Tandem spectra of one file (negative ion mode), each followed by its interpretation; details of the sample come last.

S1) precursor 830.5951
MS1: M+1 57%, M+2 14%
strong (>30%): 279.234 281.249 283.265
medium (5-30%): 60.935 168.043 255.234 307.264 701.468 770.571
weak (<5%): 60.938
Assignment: PC 36:2, C44H84NO8P, [M+HCOO]-; phosphatidylcholine by its class-specific fragments. RT = 655 s

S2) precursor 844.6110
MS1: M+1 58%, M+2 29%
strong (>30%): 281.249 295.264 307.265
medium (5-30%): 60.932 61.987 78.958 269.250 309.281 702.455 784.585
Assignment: Lipid: PC 18:1_19:1 (C45H86NO8P, [M+HCOO]-). RT = 659 s

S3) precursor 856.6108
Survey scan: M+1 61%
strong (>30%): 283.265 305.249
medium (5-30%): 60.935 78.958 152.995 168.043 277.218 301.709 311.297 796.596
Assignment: Peaks explained: 311.297 C20H39O2-, 305.249 C20H33O2-, 283.265 C18H35O2-, 277.218 C18H29O2-. Head-group and chain ions give phosphatidylcholine: PC 18:0_20:3, C46H86NO8P, [M+HCOO]-. Chain lengths come from the fragments; sn-positions and double-bond positions are open. RT = 661 s

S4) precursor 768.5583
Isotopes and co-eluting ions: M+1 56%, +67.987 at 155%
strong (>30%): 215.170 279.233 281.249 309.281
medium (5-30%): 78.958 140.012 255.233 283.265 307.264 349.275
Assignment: PE 38:3, C43H80NO8P, [M-H]-; phosphatidylethanolamine by its class-specific fragments. RT = 663 s

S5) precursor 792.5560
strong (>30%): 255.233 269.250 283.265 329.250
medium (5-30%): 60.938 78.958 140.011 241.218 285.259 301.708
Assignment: Peaks explained: 329.250 C22H33O2-, 283.265 C18H35O2-, 269.250 C17H33O2-, 255.233 C16H31O2-. C45H79NO8P-; most likely C45H80NO8P as [M-H]-. No structure assigned. Class: Glycerophospholipids. RT = 665 s

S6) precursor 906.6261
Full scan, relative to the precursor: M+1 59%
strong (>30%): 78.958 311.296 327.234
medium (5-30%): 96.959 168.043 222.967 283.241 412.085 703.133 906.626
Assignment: Peaks explained: 327.234 C22H31O2-, 311.296 C20H39O2-, 222.967 C5H4O8P-, 168.043 C4H11NO4P-. C51H89NO10P-; most likely C50H88NO8P as [M+HCOO]-. No structure assigned. Class: Glycerophospholipids. RT = 669 s

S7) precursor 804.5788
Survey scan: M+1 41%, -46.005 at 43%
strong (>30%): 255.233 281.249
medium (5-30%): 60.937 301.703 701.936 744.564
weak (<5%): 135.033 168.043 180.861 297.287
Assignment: PC 16:0_18:1, C42H82NO8P, [M+HCOO]-; phosphatidylcholine by its class-specific fragments. RT = 670 s

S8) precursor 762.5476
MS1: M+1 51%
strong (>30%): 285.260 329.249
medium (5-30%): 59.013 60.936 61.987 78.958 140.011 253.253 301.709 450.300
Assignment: Ion formula C44H77NO7P-; adduct and structure open. Class: Glycerophospholipids. RT = 671 s

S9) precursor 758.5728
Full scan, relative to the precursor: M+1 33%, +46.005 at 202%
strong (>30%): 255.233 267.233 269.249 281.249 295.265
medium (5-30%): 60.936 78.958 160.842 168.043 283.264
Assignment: C42H82NO8P, [M-H]-: PC 34:1 or an isomer (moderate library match). Class: phosphatidylcholine. RT = 673 s

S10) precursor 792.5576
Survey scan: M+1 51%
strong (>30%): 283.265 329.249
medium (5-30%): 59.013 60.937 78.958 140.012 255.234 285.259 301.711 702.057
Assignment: Lipid: PE 18:0_22:5 (C45H80NO8P, [M-H]-). RT = 675 s

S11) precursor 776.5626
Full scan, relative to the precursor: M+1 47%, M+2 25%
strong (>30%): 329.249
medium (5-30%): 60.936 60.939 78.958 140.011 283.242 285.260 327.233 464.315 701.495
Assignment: C45H79NO7P-; most likely C45H80NO7P as [M-H]-. No structure assigned. RT = 676 s

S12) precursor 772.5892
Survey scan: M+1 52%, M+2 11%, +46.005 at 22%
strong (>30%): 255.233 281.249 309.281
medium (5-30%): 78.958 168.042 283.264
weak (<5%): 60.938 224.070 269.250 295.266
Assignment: C43H83NO8P-; most likely C43H84NO8P as [M-H]-. No structure assigned. Class: Glycerophospholipids. RT = 678 s

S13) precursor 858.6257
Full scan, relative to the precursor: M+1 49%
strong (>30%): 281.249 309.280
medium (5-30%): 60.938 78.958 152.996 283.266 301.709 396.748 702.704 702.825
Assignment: C47H89NO10P-; most likely C46H88NO8P as [M+HCOO]-. No structure assigned. Class: Glycerophospholipids. RT = 678 s

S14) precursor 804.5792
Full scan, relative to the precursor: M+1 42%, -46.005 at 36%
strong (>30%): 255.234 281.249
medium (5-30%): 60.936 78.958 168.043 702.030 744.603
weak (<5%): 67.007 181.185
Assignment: Ion formula C43H83NO10P-; adduct and structure open. Class: Glycerophospholipids. RT = 681 s

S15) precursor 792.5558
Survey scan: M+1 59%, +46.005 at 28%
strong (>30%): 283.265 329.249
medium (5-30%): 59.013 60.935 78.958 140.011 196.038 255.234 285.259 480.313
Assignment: Assigned ions: 480.313 C23H47NO7P-, 329.249 C22H33O2-, 285.259 C21H33-, 283.265 C18H35O2-, 255.234 C16H31O2-. PE 18:0_22:5, C45H80NO8P, [M-H]-; phosphatidylethanolamine by its class-specific fragments. RT = 686 s

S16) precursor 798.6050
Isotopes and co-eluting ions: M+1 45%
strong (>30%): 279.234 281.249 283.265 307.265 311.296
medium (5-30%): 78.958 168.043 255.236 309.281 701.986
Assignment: Fragments: 311.296 C20H39O2-, 309.281 C20H37O2-, 307.265 C20H35O2-, 283.265 C18H35O2-, 281.249 C18H33O2-, 279.234 C18H31O2-. C45H85NO8P-; most likely C45H86NO8P as [M-H]-. No structure assigned. Class: Glycerophospholipids. RT = 690 s.
Structure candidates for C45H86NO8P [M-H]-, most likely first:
CCCCCC=CCC=CCCCCCCCCCC(=O)OC(COC(=O)CCCCCCCCCCCCCCCCC)COP(=O)(O)OCCN(C)C: 0.18
CCCCCC=CCC=CCCCCCCCCCC(=O)OCC(COP(=O)(O)OCCN(C)C)OC(=O)CCCCCCCCCCCCCCCCC: 0.11
not listed: 0.71

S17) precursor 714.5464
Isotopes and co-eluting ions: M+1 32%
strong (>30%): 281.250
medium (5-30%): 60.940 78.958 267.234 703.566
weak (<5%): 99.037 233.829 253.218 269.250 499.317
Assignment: C40H77NO7P-; most likely C40H78NO7P as [M-H]-. No structure assigned. Class: Glycerophospholipids. RT = 693 s

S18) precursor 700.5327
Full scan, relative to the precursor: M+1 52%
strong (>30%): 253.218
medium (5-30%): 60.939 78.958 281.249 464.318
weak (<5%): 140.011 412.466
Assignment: Peaks explained: 464.318 C23H47NO6P-, 281.249 C18H33O2-, 253.218 C16H29O2-. C39H75NO7P-; most likely C39H76NO7P as [M-H]-. No structure assigned. Class: Glycerophospholipids. RT = 694 s

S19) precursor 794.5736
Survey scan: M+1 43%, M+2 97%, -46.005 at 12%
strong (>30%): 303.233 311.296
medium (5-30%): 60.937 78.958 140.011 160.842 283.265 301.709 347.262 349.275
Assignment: Main product ions: 349.275 C22H37O3-, 311.296 C20H39O2-, 303.233 C20H31O2-, 283.265 C18H35O2-. [M-H]- of PE 20:0_20:4, C45H82NO8P (rule-based lipid annotation). RT = 697 s

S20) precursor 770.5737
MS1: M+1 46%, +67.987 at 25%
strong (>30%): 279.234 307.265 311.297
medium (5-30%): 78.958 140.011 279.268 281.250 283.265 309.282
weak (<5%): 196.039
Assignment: Level 3: PE 38:2 | C43H82NO8P | [M-H]-. RT = 702 s

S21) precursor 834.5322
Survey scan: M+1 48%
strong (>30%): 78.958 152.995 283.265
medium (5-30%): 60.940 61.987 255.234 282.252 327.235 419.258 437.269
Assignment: Peaks explained: 419.258 C21H40O6P-, 327.235 C22H31O2-, 283.265 C18H35O2-. Ion formula C46H77NO10P-; adduct and structure open. RT = 713 s

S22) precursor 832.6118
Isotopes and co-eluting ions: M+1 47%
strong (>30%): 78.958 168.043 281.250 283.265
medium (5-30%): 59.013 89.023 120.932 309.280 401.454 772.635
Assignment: C45H87NO10P-; most likely C44H86NO8P as [M+HCOO]-. No structure assigned. Class: Glycerophospholipids. RT = 720 s

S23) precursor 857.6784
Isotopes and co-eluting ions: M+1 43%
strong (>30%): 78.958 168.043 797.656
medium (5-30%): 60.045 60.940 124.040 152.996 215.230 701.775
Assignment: Level 3: SM 42:2;O2 | C47H93N2O6P | [M+HCOO]-. RT = 731 s

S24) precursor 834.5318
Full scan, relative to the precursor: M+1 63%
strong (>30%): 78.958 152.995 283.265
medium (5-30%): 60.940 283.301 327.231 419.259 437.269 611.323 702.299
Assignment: Peaks explained: 437.269 C21H42O7P-, 327.231 C15H36O5P-, 283.301 C19H39O-, 283.265 C18H35O2-. C46H77NO10P-; most likely C46H78NO10P as [M-H]-. No structure assigned. RT = 735 s

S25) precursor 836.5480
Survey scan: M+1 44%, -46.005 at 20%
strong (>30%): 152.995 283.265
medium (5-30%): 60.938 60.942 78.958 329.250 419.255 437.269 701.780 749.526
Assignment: Main product ions: 437.269 C21H42O7P-, 283.265 C18H35O2-. Ion formula C46H79NO10P-; adduct and structure open. RT = 756 s

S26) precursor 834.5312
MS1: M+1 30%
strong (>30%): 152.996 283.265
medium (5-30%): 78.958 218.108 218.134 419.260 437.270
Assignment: Peaks explained: 283.265 C18H35O2-, 152.996 C3H6O5P-. C46H77NO10P-; most likely C46H78NO10P as [M-H]-. No structure assigned. RT = 778 s

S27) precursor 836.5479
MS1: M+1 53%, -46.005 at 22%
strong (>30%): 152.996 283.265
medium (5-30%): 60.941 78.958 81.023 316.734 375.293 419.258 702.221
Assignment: Ion formula C46H79NO10P-; adduct and structure open. Class: Glycerophospholipids. RT = 789 s

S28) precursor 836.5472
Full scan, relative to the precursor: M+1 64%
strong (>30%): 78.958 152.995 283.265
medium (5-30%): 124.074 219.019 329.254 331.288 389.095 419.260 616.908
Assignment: C46H79NO10P-; most likely C46H80NO10P as [M-H]-. No structure assigned. Class: Glycerophospholipids. RT = 800 s

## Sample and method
Organism: Danio rerio
Acquired on: Thermo Q Exactive HF-X Orbitrap
Time: 4 weeks
Method: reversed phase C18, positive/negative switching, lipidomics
Genotype: tango2 mutant
Material: muscle
This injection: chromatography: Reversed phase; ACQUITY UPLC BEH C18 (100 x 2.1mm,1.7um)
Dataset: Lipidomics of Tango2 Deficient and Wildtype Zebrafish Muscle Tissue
